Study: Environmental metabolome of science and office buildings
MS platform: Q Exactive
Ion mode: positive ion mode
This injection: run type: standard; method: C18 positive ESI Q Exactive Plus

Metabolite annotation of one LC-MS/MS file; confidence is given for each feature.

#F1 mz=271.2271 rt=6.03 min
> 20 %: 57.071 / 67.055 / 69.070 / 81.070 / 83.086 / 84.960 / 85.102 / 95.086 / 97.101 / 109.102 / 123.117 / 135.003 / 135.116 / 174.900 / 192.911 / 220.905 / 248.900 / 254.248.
Composition C16H31O3+; not identified further. Estimated probability 0.97.
Peak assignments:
- m/z 57.071 C4H9+
- m/z 67.055 C5H7+
- m/z 69.070 C5H9+
- m/z 81.070 C6H9+ (C10H22O3 lost)
- m/z 83.086 C6H11+ (C10H20O3 lost)
- m/z 85.102 C6H13+ (C10H18O3 lost)
- m/z 95.086 C7H11+ (C9H20O3 lost)
- m/z 97.101 C7H13+ (C9H18O3 lost)
- m/z 109.102 C8H13+ (C8H18O3 lost)
- m/z 123.117 C9H15+ (C7H16O3 lost)
- m/z 135.116 C10H15+ (C6H16O3 lost)

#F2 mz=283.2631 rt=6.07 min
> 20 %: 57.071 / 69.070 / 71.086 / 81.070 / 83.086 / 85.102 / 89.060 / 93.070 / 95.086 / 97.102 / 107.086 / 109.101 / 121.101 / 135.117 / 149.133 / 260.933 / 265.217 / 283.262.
Likely formula C18H34O2 ([M+H]+, ion C18H35O2+). Estimated probability 0.80.
Peak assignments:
- m/z 57.071 C4H9+
- m/z 69.070 C5H9+
- m/z 71.086 C5H11+
- m/z 81.070 C6H9+
- m/z 83.086 C6H11+
- m/z 85.102 C6H13+ (C12H22O2 lost)
- m/z 93.070 C7H9+ (C11H26O2 lost)
- m/z 95.086 C7H11+ (C11H24O2 lost)
- m/z 97.102 C7H13+ (C11H22O2 lost)
- m/z 107.086 C8H11+ (C10H24O2 lost)
- m/z 109.101 C8H13+ (C10H22O2 lost)
- m/z 121.101 C9H13+ (C9H22O2 lost)
- m/z 135.117 C10H15+ (C8H20O2 lost)
- m/z 149.133 C11H17+ (C7H18O2 lost)
- m/z 283.262 C18H35O2+ precursor

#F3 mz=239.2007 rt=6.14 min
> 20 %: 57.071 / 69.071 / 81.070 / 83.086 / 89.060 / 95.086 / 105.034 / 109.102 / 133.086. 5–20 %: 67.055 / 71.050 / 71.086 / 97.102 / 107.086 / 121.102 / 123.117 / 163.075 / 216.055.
Likely formula C15H26O2 ([M+H]+, ion C15H27O2+). Estimated probability 0.97.
Peak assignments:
- m/z 57.071 C4H9+ (C11H18O2 lost)
- m/z 67.055 C5H7+ (C10H20O2 lost)
- m/z 69.071 C5H9+ (C10H18O2 lost)
- m/z 71.050 C4H7O+ (C11H20O lost)
- m/z 71.086 C5H11+ (C10H16O2 lost)
- m/z 81.070 C6H9+ (C9H18O2 lost)
- m/z 83.086 C6H11+ (C9H16O2 lost)
- m/z 95.086 C7H11+ (C8H16O2 lost)
- m/z 97.102 C7H13+ (C8H14O2 lost)
- m/z 107.086 C8H11+ (C7H16O2 lost)
- m/z 109.102 C8H13+ (C7H14O2 lost)
- m/z 121.102 C9H13+ (C6H14O2 lost)
- m/z 123.117 C9H15+ (C6H12O2 lost)

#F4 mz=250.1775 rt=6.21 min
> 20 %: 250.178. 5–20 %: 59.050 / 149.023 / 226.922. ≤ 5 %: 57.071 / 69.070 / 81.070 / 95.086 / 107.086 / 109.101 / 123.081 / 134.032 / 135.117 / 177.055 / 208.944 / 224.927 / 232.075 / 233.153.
Composition C13H25NNaO2+; not identified further. Another ion of the same compound would help confirm this. Estimated probability 0.97.
Peak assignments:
- m/z 57.071 C4H9+ (C9H16NNaO2 lost)
- m/z 59.050 C3H7O+ (C10H18NNaO lost)
- m/z 69.070 C5H9+ (C8H16NNaO2 lost)
- m/z 81.070 C6H9+ (C7H16NNaO2 lost)
- m/z 95.086 C7H11+ (C6H14NNaO2 lost)
- m/z 107.086 C8H11+ (C5H14NNaO2 lost)
- m/z 109.101 C8H13+ (C5H12NNaO2 lost)
- m/z 123.081 C8H11O+ (C5H14NNaO lost)
- m/z 135.117 C10H15+ (C3H10NNaO2 lost)
- m/z 250.178 C13H25NNaO2+ precursor

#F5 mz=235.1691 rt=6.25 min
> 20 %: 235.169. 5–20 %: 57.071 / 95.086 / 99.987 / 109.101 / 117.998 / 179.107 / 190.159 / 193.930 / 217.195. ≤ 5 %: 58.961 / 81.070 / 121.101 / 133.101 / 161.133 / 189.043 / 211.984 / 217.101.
Likely formula C15H22O2 ([M+H]+, ion C15H23O2+). Estimated probability 0.92.
Peak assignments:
- m/z 57.071 C4H9+ (C11H14O2 lost)
- m/z 81.070 C6H9+ (C9H14O2 lost)
- m/z 95.086 C7H11+ (C8H12O2 lost)
- m/z 109.101 C8H13+ (C7H10O2 lost)
- m/z 121.101 C9H13+ (C6H10O2 lost)
- m/z 133.101 C10H13+ (C5H10O2 lost)
- m/z 161.133 C12H17+ (C3H6O2 lost)
- m/z 179.107 C11H15O2+ (C4H8 lost)
- m/z 235.169 C15H23O2+ precursor

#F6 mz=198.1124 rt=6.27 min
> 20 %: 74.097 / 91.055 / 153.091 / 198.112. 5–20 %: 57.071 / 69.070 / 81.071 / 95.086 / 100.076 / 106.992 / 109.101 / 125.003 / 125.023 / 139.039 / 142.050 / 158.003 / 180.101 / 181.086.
Composition C10H16NO3+; not identified further. Estimated probability 1.00.
Peak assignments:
- m/z 57.071 C4H9+ (C6H7NO3 lost)
- m/z 69.070 C5H9+ (C5H7NO3 lost)
- m/z 74.097 C4H12N+ (C6H4O3 lost)
- m/z 81.071 C6H9+ (C4H7NO3 lost)
- m/z 91.055 C7H7+ (C3H9NO3 lost)
- m/z 95.086 C7H11+ (C3H5NO3 lost)
- m/z 100.076 C5H10NO+ (C5H6O2 lost)
- m/z 109.101 C8H13+ (C2H3NO3 lost)
- m/z 125.023 C6H5O3+ (C4H11N lost)
- m/z 139.039 C7H7O3+ (C3H9N lost)
- m/z 142.050 C6H8NO3+ (C4H8 lost)
- m/z 153.091 C9H13O2+ (CH3NO lost)
- m/z 181.086 C10H13O3+ (NH3 lost)
- m/z 198.112 C10H16NO3+ precursor

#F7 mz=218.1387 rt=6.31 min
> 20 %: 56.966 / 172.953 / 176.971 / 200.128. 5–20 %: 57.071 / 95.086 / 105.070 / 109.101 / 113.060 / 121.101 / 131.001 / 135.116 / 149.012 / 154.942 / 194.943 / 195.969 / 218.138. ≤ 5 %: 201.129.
Composition C10H20NO4+; not identified further. Estimated probability 0.91.
Peak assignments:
- m/z 57.071 C4H9+ (C6H11NO4 lost)
- m/z 95.086 C7H11+ (C3H9NO4 lost)
- m/z 105.070 C8H9+ (C2H11NO4 lost)
- m/z 109.101 C8H13+ (C2H7NO4 lost)
- m/z 113.060 C6H9O2+ (C4H11NO2 lost)
- m/z 121.101 C9H13+ (CH7NO4 lost)
- m/z 200.128 C10H18NO3+ (H2O lost)
- m/z 218.138 C10H20NO4+ precursor

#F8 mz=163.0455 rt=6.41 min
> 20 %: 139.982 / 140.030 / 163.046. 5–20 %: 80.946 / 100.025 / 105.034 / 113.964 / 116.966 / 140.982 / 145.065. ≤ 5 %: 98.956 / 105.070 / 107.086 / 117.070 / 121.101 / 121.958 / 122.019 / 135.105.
Unknown.

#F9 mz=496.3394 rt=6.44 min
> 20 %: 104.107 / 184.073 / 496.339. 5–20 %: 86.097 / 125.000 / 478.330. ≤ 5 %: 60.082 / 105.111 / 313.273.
lysophosphatidylcholine; LPC 16:0; C24H50NO7P; [M+H]+.
Peak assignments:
- m/z 60.082 C3H10N+
- m/z 86.097 C5H12N+
- m/z 104.107 C5H14NO+
- m/z 125.000 C2H6O4P+
- m/z 184.073 C5H15NO4P+
- m/z 478.330 C24H49NO6P+ (H2O lost)
- m/z 496.339 C24H51NO7P+ precursor

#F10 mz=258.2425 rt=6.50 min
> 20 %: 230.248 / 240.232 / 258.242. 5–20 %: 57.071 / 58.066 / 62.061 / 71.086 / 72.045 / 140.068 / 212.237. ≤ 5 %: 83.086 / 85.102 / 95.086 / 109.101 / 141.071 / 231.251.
Likely formula C15H31NO2 ([M+H]+, ion C15H32NO2+). Class: Carboxylic acids and derivatives. Estimated probability 0.92.
Peak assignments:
- m/z 57.071 C4H9+
- m/z 58.066 C3H8N+
- m/z 62.061 C2H8NO+ (C13H24O lost)
- m/z 71.086 C5H11+ (C10H21NO2 lost)
- m/z 72.045 C3H6NO+ (C12H26O lost)
- m/z 95.086 C7H11+ (C8H21NO2 lost)
- m/z 212.237 C14H30N+ (CH2O2 lost)
- m/z 230.248 C14H32NO+ (CO lost)
- m/z 240.232 C15H30NO+ (H2O lost)
- m/z 258.242 C15H32NO2+ precursor
Structure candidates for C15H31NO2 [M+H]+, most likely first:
- CCCCCCCCCCCCN(C=O)CCO (in silico) (20%)
- none of these (80%)

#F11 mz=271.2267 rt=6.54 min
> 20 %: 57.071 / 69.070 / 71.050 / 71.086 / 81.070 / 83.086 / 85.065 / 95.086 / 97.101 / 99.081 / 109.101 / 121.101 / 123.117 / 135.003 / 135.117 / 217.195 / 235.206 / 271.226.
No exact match. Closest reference: FA 18:2;O ([M+H]+ 297.2424), shifted by -26.0157 (-C2H2). So [M+H]+ of C16H30O3. Most simply C2H2 fewer, position undetermined. The link is tentative.
Peak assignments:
- m/z 57.071 C4H9+
- m/z 69.070 C5H9+
- m/z 71.050 C4H7O+
- m/z 71.086 C5H11+
- m/z 81.070 C6H9+ (C10H22O3 lost)
- m/z 83.086 C6H11+ (C10H20O3 lost)
- m/z 85.065 C5H9O+ (C11H22O2 lost)
- m/z 95.086 C7H11+ (C9H20O3 lost)
- m/z 97.101 C7H13+ (C9H18O3 lost)
- m/z 99.081 C6H11O+ (C10H20O2 lost)
- m/z 109.101 C8H13+ (C8H18O3 lost)
- m/z 121.101 C9H13+ (C7H18O3 lost)
- m/z 123.117 C9H15+ (C7H16O3 lost)
- m/z 135.117 C10H15+ (C6H16O3 lost)
- m/z 217.195 C16H25+ (3 H2O lost)
- m/z 235.206 C16H27O+ (2 H2O lost)
- m/z 271.226 C16H31O3+ precursor

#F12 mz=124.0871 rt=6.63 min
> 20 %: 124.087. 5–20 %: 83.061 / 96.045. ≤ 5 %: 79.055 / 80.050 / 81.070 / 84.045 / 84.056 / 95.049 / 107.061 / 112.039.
Composition C6H10N3+; not identified further. Estimated probability 1.00.
Peak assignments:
- m/z 80.050 C5H6N+ (CH4N2 lost)
- m/z 83.061 C4H7N2+ (C2H3N lost)
- m/z 84.056 C3H6N3+ (C3H4 lost)
- m/z 107.061 C6H7N2+ (NH3 lost)
- m/z 124.087 C6H10N3+ precursor

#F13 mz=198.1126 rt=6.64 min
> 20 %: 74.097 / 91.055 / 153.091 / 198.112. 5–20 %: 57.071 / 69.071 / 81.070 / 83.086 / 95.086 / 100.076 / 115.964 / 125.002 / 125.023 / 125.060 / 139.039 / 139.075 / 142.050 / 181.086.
Composition C10H16NO3+; not identified further. Estimated probability 1.00.
Peak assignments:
- m/z 57.071 C4H9+ (C6H7NO3 lost)
- m/z 69.071 C5H9+ (C5H7NO3 lost)
- m/z 74.097 C4H12N+ (C6H4O3 lost)
- m/z 81.070 C6H9+ (C4H7NO3 lost)
- m/z 83.086 C6H11+ (C4H5NO3 lost)
- m/z 91.055 C7H7+ (C3H9NO3 lost)
- m/z 95.086 C7H11+ (C3H5NO3 lost)
- m/z 100.076 C5H10NO+ (C5H6O2 lost)
- m/z 125.023 C6H5O3+ (C4H11N lost)
- m/z 125.060 C7H9O2+ (C3H7NO lost)
- m/z 139.039 C7H7O3+ (C3H9N lost)
- m/z 139.075 C8H11O2+ (C2H5NO lost)
- m/z 142.050 C6H8NO3+ (C4H8 lost)
- m/z 153.091 C9H13O2+ (CH3NO lost)
- m/z 181.086 C10H13O3+ (NH3 lost)
- m/z 198.112 C10H16NO3+ precursor

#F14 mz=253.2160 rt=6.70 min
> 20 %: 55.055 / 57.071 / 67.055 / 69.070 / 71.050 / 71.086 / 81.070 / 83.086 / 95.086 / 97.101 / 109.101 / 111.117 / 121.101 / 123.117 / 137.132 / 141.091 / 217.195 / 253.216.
Composition C16H29O2+; not identified further. Class: Fatty Acyls. Estimated probability 1.00.
Peak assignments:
- m/z 55.055 C4H7+ (C12H22O2 lost)
- m/z 57.071 C4H9+ (C12H20O2 lost)
- m/z 67.055 C5H7+ (C11H22O2 lost)
- m/z 69.070 C5H9+ (C11H20O2 lost)
- m/z 71.050 C4H7O+ (C12H22O lost)
- m/z 71.086 C5H11+ (C11H18O2 lost)
- m/z 81.070 C6H9+ (C10H20O2 lost)
- m/z 83.086 C6H11+ (C10H18O2 lost)
- m/z 95.086 C7H11+ (C9H18O2 lost)
- m/z 97.101 C7H13+ (C9H16O2 lost)
- m/z 109.101 C8H13+ (C8H16O2 lost)
- m/z 111.117 C8H15+ (C8H14O2 lost)
- m/z 121.101 C9H13+ (C7H16O2 lost)
- m/z 123.117 C9H15+ (C7H14O2 lost)
- m/z 137.132 C10H17+ (C6H12O2 lost)
- m/z 141.091 C8H13O2+ (C8H16 lost)
- m/z 217.195 C16H25+ (2 H2O lost)
- m/z 253.216 C16H29O2+ precursor

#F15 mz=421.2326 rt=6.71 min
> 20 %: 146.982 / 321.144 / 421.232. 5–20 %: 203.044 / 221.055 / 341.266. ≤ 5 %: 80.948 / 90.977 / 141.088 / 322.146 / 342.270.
Likely formula C18H39O7P ([M+Na]+, ion C18H39NaO7P+). Class: Organic phosphoric acids and derivatives. Estimated probability 0.98.
Peak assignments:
- m/z 146.982 C2H5NaO4P+
- m/z 203.044 C6H13NaO4P+
- m/z 221.055 C6H15NaO5P+
- m/z 321.144 C12H27NaO6P+ (C6H12O lost)
- m/z 341.266 C18H38NaO4+ (HPO3 lost)
- m/z 421.232 C18H39NaO7P+ precursor
Structure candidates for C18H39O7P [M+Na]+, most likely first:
- Tri(butoxyethyl)phosphate, CCCCOCCOP(=O)(OCCOCCCC)OCCOCCCC (17%)
- none of these (83%)

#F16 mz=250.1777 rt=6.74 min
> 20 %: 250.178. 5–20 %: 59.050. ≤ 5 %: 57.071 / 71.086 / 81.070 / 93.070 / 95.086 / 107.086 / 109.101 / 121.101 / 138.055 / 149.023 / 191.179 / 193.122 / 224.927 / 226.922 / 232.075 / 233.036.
Composition C13H25NNaO2+; not identified further. Another ion of the same compound would help confirm this. Estimated probability 0.98.
Peak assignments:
- m/z 57.071 C4H9+ (C9H16NNaO2 lost)
- m/z 59.050 C3H7O+ (C10H18NNaO lost)
- m/z 71.086 C5H11+ (C8H14NNaO2 lost)
- m/z 81.070 C6H9+ (C7H16NNaO2 lost)
- m/z 93.070 C7H9+ (C6H16NNaO2 lost)
- m/z 95.086 C7H11+ (C6H14NNaO2 lost)
- m/z 107.086 C8H11+ (C5H14NNaO2 lost)
- m/z 109.101 C8H13+ (C5H12NNaO2 lost)
- m/z 121.101 C9H13+ (C4H12NNaO2 lost)
- m/z 250.178 C13H25NNaO2+ precursor

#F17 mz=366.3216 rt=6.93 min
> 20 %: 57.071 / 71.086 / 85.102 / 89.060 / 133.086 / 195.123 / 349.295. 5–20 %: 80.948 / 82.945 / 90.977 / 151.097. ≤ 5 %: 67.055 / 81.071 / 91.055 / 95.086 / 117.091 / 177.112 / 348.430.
Likely formula C19H40O5 ([M+NH4]+, ion C19H44NO5+). Class: Organooxygen compounds. Estimated probability 0.95.
Peak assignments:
- m/z 57.071 C4H9+
- m/z 67.055 C5H7+
- m/z 71.086 C5H11+
- m/z 81.071 C6H9+
- m/z 85.102 C6H13+
- m/z 91.055 C7H7+
- m/z 95.086 C7H11+
- m/z 117.091 C6H13O2+
- m/z 151.097 C6H15O4+
- m/z 195.123 C8H19O5+ (C11H25N lost)
- m/z 349.295 C19H41O5+ (NH3 lost)
Structure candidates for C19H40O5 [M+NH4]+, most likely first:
- 2-[2-[2-(2-undecoxyethoxy)ethoxy]ethoxy]ethanol, CCCCCCCCCCCOCCOCCOCCOCCO (49%)
- none of these (51%)

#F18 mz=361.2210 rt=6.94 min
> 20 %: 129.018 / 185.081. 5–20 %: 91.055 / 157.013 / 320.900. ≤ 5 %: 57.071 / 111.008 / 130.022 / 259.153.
[M+H]+, C18H32O7, CCCCOC(=O)CC(O)(CC(=O)OCCCC)C(=O)OCCCC, Tributyl citrate [level 2]. (Organic acids and derivatives > Carboxylic acids and derivatives).
Peak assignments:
- m/z 57.071 C4H9+
- m/z 111.008 C5H3O3+
- m/z 129.018 C5H5O4+
- m/z 157.013 C6H5O5+
- m/z 185.081 C9H13O4+ (C9H20O3 lost)

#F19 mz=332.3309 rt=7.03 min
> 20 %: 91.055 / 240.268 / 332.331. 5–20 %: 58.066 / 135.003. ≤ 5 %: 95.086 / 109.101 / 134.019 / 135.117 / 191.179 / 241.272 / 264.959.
Composition C23H42N+; not identified further. Class: Benzene and substituted derivatives. Estimated probability 1.00.
Peak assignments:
- m/z 58.066 C3H8N+
- m/z 91.055 C7H7+
- m/z 135.117 C10H15+ (C13H27N lost)
- m/z 240.268 C16H34N+ (C7H8 lost)
- m/z 332.331 C23H42N+ precursor

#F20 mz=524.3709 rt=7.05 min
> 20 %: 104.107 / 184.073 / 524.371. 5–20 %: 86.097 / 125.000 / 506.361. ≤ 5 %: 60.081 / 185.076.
LPC 18:0, C26H54NO7P, [M+H]+; lysophosphatidylcholine by its class-specific fragments. Branching and the place of the chain on the backbone are not determined.
Peak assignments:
- m/z 60.081 C3H10N+
- m/z 86.097 C5H12N+
- m/z 104.107 C5H14NO+
- m/z 125.000 C2H6O4P+
- m/z 184.073 C5H15NO4P+
- m/z 506.361 C26H53NO6P+ (H2O lost)
- m/z 524.371 C26H55NO7P+ precursor

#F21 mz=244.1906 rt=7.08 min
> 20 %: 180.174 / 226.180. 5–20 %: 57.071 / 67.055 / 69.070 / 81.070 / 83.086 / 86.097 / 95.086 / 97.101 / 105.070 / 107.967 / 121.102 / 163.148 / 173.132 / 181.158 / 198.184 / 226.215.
Likely formula C13H25NO3 ([M+H]+, ion C13H26NO3+). Class: Fatty Acyls. Estimated probability 0.94.
Peak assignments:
- m/z 57.071 C4H9+ (C9H17NO3 lost)
- m/z 67.055 C5H7+ (C8H19NO3 lost)
- m/z 69.070 C5H9+ (C8H17NO3 lost)
- m/z 81.070 C6H9+ (C7H17NO3 lost)
- m/z 83.086 C6H11+ (C7H15NO3 lost)
- m/z 86.097 C5H12N+ (C8H14O3 lost)
- m/z 95.086 C7H11+ (C6H15NO3 lost)
- m/z 97.101 C7H13+ (C6H13NO3 lost)
- m/z 105.070 C8H9+ (C5H17NO3 lost)
- m/z 121.102 C9H13+ (C4H13NO3 lost)
- m/z 163.148 C12H19+ (CH7NO3 lost)
- m/z 173.132 C13H17+ (H9NO3 lost)
- m/z 180.174 C12H22N+ (CH2O2 + H2O lost)
- m/z 181.158 C12H21O+ (CH5NO2 lost)
- m/z 226.180 C13H24NO2+ (H2O lost)
Structure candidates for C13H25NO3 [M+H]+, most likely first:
- 13-amino-13-oxotridecanoic acid, NC(=O)CCCCCCCCCCCC(=O)O (in silico) (21%)
- none of these (79%)

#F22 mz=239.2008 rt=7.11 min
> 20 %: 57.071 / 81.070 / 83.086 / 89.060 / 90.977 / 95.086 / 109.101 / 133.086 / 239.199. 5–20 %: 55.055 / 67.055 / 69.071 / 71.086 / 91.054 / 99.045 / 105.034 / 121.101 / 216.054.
Likely formula C15H26O2 ([M+H]+, ion C15H27O2+). Estimated probability 0.97.
Peak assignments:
- m/z 55.055 C4H7+ (C11H20O2 lost)
- m/z 57.071 C4H9+ (C11H18O2 lost)
- m/z 67.055 C5H7+ (C10H20O2 lost)
- m/z 69.071 C5H9+ (C10H18O2 lost)
- m/z 71.086 C5H11+ (C10H16O2 lost)
- m/z 81.070 C6H9+ (C9H18O2 lost)
- m/z 83.086 C6H11+ (C9H16O2 lost)
- m/z 91.054 C7H7+ (C8H20O2 lost)
- m/z 95.086 C7H11+ (C8H16O2 lost)
- m/z 99.045 C5H7O2+ (C10H20 lost)
- m/z 109.101 C8H13+ (C7H14O2 lost)
- m/z 121.101 C9H13+ (C6H14O2 lost)
- m/z 239.199 C15H27O2+ precursor

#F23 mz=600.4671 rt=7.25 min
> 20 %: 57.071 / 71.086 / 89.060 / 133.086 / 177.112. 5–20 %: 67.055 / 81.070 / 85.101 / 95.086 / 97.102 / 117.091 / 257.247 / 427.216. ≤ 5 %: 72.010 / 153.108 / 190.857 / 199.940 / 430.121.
Formula C30H62O10, ion [M+NH4]+. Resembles Polidocanol (C(CCCC)CCCCCCCOCCOCCOCCOCCOCCOCCOCCOCCOCCO) but not peak for peak; possibly an isomer. Branching and double-bond position are not determined by this spectrum. Compound class: Organic oxygen compounds / Organooxygen compounds.
Peak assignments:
- m/z 57.071 C4H9+
- m/z 71.086 C5H11+
- m/z 85.101 C6H13+
- m/z 89.060 C4H9O2+
- m/z 117.091 C6H13O2+
- m/z 133.086 C6H13O3+
- m/z 177.112 C8H17O4+

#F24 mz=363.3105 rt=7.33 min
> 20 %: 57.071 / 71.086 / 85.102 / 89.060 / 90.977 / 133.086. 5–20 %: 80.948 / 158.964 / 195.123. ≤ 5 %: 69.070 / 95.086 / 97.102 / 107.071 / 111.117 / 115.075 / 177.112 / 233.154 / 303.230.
Tentative: 3,6,9,12-Tetraoxatetracosan-1-ol (C20H42O5, [M+H]+), CCCCCCCCCCCCOCCOCCOCCOCCO, or a close isomer. Chain, branch and double-bond positions are not determined.
Peak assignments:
- m/z 57.071 C4H9+
- m/z 69.070 C5H9+
- m/z 71.086 C5H11+
- m/z 85.102 C6H13+
- m/z 97.102 C7H13+
- m/z 107.071 C4H11O3+
- m/z 111.117 C8H15+
- m/z 195.123 C8H19O5+ (C12H24 lost)

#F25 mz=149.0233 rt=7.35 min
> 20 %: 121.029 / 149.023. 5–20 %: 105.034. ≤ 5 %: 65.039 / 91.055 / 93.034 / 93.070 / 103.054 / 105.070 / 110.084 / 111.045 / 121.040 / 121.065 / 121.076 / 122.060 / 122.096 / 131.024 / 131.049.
Composition C8H5O3+; not identified further. Possibly formed in the source. Estimated probability 1.00.
Peak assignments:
- m/z 65.039 C5H5+ (C3O3 lost)
- m/z 93.034 C6H5O+ (C2O2 lost)
- m/z 105.034 C7H5O+ (CO2 lost)
- m/z 121.029 C7H5O2+ (CO lost)
- m/z 149.023 C8H5O3+ precursor

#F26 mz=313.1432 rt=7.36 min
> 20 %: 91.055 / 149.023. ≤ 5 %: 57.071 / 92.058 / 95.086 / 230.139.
Composition C19H21O4+; not identified further. Class: Benzene and substituted derivatives. Estimated probability 1.00.
Peak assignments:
- m/z 91.055 C7H7+
- m/z 149.023 C8H5O3+ (C11H16O lost)

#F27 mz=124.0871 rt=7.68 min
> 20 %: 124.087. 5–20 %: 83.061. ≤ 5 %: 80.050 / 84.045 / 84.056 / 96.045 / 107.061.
Composition C6H10N3+; not identified further. Estimated probability 1.00.
Peak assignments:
- m/z 80.050 C5H6N+ (CH4N2 lost)
- m/z 83.061 C4H7N2+ (C2H3N lost)
- m/z 84.056 C3H6N3+ (C3H4 lost)
- m/z 107.061 C6H7N2+ (NH3 lost)
- m/z 124.087 C6H10N3+ precursor

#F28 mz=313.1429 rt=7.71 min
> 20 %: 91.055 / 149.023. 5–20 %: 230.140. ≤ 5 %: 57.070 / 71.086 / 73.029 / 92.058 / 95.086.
Composition C19H21O4+; not identified further. Class: Benzene and substituted derivatives. Estimated probability 1.00.
Peak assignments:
- m/z 91.055 C7H7+
- m/z 149.023 C8H5O3+ (C11H16O lost)

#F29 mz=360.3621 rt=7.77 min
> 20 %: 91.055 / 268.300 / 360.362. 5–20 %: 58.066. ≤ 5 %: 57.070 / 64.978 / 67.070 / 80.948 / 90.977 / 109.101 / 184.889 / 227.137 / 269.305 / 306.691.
Cetalkonium, CCCCCCCCCCCCCCCC[N+](C)(C)Cc1ccccc1 or a close isomer (C25H46N, [M]+). Class: Benzene and substituted derivatives. Estimated probability 0.95.
Peak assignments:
- m/z 58.066 C3H8N+
- m/z 91.055 C7H7+
- m/z 109.101 C8H13+
- m/z 268.300 C18H38N+ (C7H8 lost)
- m/z 360.362 C25H46N+ precursor
Structure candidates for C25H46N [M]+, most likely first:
- Cetalkonium, CCCCCCCCCCCCCCCC[N+](C)(C)Cc1ccccc1 (95%)
- none of these (5%)
